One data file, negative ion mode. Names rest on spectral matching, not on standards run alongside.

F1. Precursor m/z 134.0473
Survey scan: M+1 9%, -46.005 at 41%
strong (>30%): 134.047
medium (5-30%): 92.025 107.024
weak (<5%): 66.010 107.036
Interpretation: Ion formula C5H4N5-; adduct and structure open. tR 1.4 min. Collision energy 10.
Peak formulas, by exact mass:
  134.047 C5H4N5- (precursor)
  107.036 C4H3N4-
  92.025 C4H2N3-

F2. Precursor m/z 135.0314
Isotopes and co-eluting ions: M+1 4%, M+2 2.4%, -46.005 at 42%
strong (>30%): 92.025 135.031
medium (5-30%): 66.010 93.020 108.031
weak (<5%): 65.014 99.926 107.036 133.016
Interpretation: Ion formula C5H3N4O-; adduct and structure open. Class: Imidazopyrimidines. tR 1.4 min. Collision energy 40.
Peak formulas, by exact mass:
  135.031 C5H3N4O- (precursor)
  92.025 C4H2N3-
  65.014 C3HN2-

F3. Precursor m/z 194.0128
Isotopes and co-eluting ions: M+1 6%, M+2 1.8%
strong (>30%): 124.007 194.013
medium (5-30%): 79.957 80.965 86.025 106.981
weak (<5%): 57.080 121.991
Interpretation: Likely formula C5H9NO5S ([M-H]-, ion C5H8NO5S-). Class: Organic sulfonic acids and derivatives. tR 1.4 min. Collision energy 40.
Structure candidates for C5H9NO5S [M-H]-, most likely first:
  2-(2-oxopropanoylamino)ethanesulfonic acid, CC(=O)C(=O)NCCS(=O)(=O)O (in silico) 0.22
  something else 0.78
Peak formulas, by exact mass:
  194.013 C5H8NO5S- (precursor)
  124.007 C2H6NO3S-
  121.991 C2H4NO3S-
  106.981 C2H3O3S-
  86.025 C3H4NO2-
  80.965 HO3S-

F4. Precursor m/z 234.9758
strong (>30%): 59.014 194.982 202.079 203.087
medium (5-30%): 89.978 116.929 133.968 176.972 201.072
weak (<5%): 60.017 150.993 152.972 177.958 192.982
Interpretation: No annotation. tR 1.4 min. Collision energy 40.

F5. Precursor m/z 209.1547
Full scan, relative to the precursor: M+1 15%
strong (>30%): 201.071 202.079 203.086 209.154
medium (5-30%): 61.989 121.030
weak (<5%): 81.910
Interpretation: Unknown. tR 1.4 min. Collision energy 40.

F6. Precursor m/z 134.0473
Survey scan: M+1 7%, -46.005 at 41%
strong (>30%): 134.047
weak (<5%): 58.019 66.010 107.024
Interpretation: Ion formula C5H4N5-; adduct and structure open. tR 1.4 min. Collision energy 10.

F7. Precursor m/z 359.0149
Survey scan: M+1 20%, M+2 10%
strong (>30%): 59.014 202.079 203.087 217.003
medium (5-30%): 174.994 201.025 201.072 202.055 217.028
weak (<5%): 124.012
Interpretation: Not annotated. tR 1.5 min. Collision energy 40.

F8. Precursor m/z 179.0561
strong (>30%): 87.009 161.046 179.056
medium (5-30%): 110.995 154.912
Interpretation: Likely formula C6H12O6 ([M-H]-, ion C6H11O6-). tR 1.5 min. Collision energy 30.
Structure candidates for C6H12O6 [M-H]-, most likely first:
  myo-Inositol, OC1C(O)C(O)C(O)C(O)C1O 0.27
  something else 0.73
Peak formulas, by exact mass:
  179.056 C6H11O6- (precursor)
  161.046 C6H9O5-
  87.009 C3H3O3-

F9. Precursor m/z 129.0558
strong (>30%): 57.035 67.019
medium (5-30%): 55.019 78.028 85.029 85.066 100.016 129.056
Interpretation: Ion formula C6H9O3-; adduct and structure open. tR 1.5 min. Collision energy 30.
Peak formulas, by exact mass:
  129.056 C6H9O3- (precursor)
  85.066 C5H9O-
  85.029 C4H5O2-
  67.019 C4H3O-
  57.035 C3H5O-
  55.019 C3H3O-

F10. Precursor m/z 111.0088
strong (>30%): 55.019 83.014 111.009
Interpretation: Likely formula C5H4O3 ([M-H]-, ion C5H3O3-). tR 1.5 min. Collision energy 30.
Structure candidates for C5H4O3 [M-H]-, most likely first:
  3-hydroxy-2H-pyran-2-one, O=c1occcc1O 0.13
  2-hydroxyfuran-3-carbaldehyde, O=Cc1ccoc1O 0.06
  5-hydroxyfuran-2-carbaldehyde, O=Cc1ccc(O)o1 0.06
  3-hydroxyfuran-2-carbaldehyde, O=Cc1occc1O 0.04
  5-hydroxycyclopent-3-ene-1,2-dione, O=C1C=CC(O)C1=O (in silico) 0.04
  something else 0.67
Peak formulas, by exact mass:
  111.009 C5H3O3- (precursor)
  83.014 C4H3O2-
  55.019 C3H3O-

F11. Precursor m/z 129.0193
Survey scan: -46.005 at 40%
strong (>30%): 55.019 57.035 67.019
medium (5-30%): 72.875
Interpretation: Ion formula C5H5O4-; adduct and structure open. tR 1.5 min. Collision energy 50.
Peak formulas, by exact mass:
  67.019 C4H3O-
  57.035 C3H5O-
  55.019 C3H3O-

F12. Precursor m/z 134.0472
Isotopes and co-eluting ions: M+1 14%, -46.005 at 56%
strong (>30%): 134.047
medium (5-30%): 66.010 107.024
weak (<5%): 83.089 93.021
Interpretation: Ion formula C5H4N5-; adduct and structure open. tR 1.5 min. Collision energy 10.

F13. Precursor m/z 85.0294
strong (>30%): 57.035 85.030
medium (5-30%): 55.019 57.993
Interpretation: Likely formula C4H6O2 ([M-H]-, ion C4H5O2-). tR 1.5 min. Collision energy 10.
Structure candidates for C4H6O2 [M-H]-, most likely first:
  Methacrylic acid, C=C(C)C(=O)O 0.32
  Crotonic acid, CC=CC(=O)O 0.14
  something else 0.54
Peak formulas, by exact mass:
  85.030 C4H5O2- (precursor)
  57.035 C3H5O-
  55.019 C3H3O-

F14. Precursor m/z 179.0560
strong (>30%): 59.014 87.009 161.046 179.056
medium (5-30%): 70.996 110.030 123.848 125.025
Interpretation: Likely formula C6H12O6 ([M-H]-, ion C6H11O6-). tR 1.6 min. Collision energy 30.
Structure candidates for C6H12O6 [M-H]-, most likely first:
  3,3,4,5,6-pentahydroxyhexan-2-one, CC(=O)C(O)(O)C(O)C(O)CO 0.06
  myo-Inositol, OC1C(O)C(O)C(O)C(O)C1O 0.04
  something else 0.90
Peak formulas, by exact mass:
  179.056 C6H11O6- (precursor)
  161.046 C6H9O5-
  125.025 C6H5O3-
  87.009 C3H3O3-
  59.014 C2H3O2-

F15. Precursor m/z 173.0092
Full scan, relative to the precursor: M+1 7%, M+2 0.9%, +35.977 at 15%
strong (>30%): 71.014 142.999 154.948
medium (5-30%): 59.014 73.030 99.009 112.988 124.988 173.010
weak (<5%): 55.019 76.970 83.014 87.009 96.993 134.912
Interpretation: Dehydroascorbic acid, C6H6O6, [M-H]-, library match (level 2). SMILES O=C1OC(C(O)CO)C(=O)C1=O. Class: Organoheterocyclic compounds / Lactones. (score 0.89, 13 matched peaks). tR 1.6 min. Collision energy 40.
Peak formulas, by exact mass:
  173.010 C6H5O6- (precursor)
  142.999 C5H3O5-
  112.988 C4HO4- (*C1OC(=O)C(=O)C1=O)
  99.009 C4H3O3-
  96.993 C4HO3-
  87.009 C3H3O3-
  83.014 C4H3O2-
  73.030 C3H5O2-
  71.014 C3H3O2-
  59.014 C2H3O2- acetate or sugar cross-ring ion
  55.019 C3H3O-

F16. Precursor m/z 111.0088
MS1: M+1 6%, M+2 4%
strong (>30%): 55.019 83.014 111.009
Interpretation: Likely formula C5H4O3 ([M-H]-, ion C5H3O3-). tR 1.6 min. Collision energy 30.
Structure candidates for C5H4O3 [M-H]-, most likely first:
  3-hydroxy-2H-pyran-2-one, O=c1occcc1O 0.13
  2-hydroxyfuran-3-carbaldehyde, O=Cc1ccoc1O 0.06
  5-hydroxyfuran-2-carbaldehyde, O=Cc1ccc(O)o1 0.06
  3-hydroxyfuran-2-carbaldehyde, O=Cc1occc1O 0.04
  5-hydroxycyclopent-3-ene-1,2-dione, O=C1C=CC(O)C1=O (in silico) 0.04
  something else 0.67
Peak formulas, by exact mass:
  111.009 C5H3O3- (precursor)
  83.014 C4H3O2-
  55.019 C3H3O-

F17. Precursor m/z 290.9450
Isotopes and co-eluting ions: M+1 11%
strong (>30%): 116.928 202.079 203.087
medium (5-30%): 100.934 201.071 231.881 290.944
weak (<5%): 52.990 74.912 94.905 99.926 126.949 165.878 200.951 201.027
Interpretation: Not annotated. tR 1.6 min. Collision energy 40.

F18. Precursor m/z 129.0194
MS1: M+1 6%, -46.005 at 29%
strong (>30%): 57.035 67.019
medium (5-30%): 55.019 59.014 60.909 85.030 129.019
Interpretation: Ion formula C5H5O4-; adduct and structure open. tR 1.6 min. Collision energy 50.
Peak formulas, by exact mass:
  129.019 C5H5O4- (precursor)
  85.030 C4H5O2-
  67.019 C4H3O-
  59.014 C2H3O2-
  57.035 C3H5O-
  55.019 C3H3O-

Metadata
Mass spectrometer: Thermo Orbitrap Exploris 120
Run type: pooled QC
Sample metadata: chromatography: HILIC; Premier ZHILIC column (2.1 × 100 mm, 1.7 μm); material: Colon
Study: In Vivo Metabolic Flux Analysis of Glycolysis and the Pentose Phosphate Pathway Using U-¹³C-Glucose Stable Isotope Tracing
